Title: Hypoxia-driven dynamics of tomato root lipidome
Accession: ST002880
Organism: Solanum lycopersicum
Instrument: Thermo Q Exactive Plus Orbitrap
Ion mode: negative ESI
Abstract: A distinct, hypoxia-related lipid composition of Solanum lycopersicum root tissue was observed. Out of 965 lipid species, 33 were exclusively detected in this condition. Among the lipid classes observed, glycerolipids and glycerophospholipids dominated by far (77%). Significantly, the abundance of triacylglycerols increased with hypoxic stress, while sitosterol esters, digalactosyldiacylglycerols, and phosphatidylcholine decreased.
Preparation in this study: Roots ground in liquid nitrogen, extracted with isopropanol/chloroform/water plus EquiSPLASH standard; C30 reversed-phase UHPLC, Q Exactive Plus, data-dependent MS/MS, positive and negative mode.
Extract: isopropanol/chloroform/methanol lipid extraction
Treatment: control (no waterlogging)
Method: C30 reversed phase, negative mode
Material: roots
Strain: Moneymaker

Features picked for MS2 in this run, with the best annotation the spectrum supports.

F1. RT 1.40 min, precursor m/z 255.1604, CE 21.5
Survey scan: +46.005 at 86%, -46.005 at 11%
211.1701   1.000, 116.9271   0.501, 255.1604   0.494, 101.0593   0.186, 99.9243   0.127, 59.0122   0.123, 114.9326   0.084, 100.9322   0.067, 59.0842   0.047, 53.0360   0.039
Composition C14H23O4-; not identified further. (p = 0.98)

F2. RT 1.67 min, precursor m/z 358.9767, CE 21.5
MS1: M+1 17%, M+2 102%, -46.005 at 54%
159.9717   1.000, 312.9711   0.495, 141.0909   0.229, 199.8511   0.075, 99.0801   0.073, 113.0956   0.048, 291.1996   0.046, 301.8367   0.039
Composition C14H10Cl3N2O3-; not identified further. (p = 0.97)

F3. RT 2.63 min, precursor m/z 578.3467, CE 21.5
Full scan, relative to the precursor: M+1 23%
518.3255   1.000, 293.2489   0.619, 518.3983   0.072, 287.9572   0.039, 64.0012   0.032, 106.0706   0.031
[M+HCOO]- of LPC 19:2, C27H52NO7P (rule-based lipid annotation).

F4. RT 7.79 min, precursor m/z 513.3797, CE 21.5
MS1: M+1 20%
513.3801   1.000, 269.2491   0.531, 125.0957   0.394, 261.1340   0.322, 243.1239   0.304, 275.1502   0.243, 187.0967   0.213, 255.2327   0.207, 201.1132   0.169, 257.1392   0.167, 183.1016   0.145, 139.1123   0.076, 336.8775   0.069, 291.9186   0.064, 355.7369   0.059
Tentative composition C29H53O7-.

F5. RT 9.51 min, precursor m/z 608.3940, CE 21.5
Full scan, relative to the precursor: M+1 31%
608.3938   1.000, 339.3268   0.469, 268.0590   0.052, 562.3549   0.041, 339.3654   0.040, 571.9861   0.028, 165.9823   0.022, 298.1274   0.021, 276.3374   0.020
Tentative composition C30H59NO9P-. (p = 0.78)

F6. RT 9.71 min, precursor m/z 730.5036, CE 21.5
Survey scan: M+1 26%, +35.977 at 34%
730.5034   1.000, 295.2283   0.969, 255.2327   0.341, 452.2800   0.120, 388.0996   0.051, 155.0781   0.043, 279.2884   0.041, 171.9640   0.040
[M-H]- of PE 34:2;O, C39H74NO9P. (p = 0.97)

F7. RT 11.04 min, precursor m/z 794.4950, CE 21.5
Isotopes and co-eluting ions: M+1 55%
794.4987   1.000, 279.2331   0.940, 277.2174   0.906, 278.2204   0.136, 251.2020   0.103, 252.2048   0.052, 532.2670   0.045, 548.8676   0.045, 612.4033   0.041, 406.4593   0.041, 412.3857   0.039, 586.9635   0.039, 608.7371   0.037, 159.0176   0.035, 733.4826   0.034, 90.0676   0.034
Composition C41H74NNaO10P-; not identified further. This ion alone may not settle the call. (p = 0.91)

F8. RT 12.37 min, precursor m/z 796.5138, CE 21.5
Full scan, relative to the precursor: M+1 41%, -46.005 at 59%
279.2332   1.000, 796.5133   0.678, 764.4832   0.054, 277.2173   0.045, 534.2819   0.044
Composition C43H75NO10P-; not identified further. This ion alone may not settle the call. (p = 0.93)

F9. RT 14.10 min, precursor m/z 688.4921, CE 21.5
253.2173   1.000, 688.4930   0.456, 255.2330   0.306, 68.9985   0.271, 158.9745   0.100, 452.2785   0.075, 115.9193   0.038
phosphatidylethanolamine; PE 16:0_16:1; C37H72NO8P; [M-H]-.

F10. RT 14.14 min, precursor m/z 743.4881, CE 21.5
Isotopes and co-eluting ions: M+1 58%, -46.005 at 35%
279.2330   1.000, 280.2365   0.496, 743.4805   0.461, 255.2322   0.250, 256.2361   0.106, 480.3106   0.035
Composition C40H72O10P-; not identified further. (p = 0.97)

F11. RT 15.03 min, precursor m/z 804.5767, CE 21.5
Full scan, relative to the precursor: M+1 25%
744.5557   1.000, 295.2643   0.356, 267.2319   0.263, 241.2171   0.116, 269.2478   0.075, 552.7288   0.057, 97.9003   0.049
PC 34:1, C42H82NO8P, [M+HCOO]-; phosphatidylcholine by its class-specific fragments.

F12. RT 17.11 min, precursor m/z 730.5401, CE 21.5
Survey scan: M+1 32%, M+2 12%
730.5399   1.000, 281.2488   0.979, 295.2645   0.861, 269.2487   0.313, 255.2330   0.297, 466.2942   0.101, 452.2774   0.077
C40H77NO8P-; most likely C40H78NO8P as [M-H]-. No structure assigned. (p = 1.00)

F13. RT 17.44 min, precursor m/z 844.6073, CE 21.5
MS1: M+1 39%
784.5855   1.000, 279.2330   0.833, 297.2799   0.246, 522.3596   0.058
C46H87NO10P-; most likely C45H86NO8P as [M+HCOO]-. No structure assigned. Class: Glycerophospholipids. (p = 0.94)

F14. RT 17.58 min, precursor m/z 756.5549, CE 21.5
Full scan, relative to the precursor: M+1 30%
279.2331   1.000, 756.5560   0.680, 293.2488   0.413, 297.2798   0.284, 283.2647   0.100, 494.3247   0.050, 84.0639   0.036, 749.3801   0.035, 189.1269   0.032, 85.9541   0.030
C42H79NO8P-; most likely C42H80NO8P as [M-H]-. No structure assigned. (p = 0.99)

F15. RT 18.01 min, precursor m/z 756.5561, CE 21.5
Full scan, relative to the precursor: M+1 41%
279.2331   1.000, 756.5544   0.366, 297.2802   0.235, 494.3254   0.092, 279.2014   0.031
Composition C42H79NO8P-; not identified further. (p = 1.00)

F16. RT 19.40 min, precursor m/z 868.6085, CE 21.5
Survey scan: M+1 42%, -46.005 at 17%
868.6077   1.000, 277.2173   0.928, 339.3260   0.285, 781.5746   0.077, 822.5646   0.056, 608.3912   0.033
Composition C48H87NO10P-; not identified further. (p = 0.99)
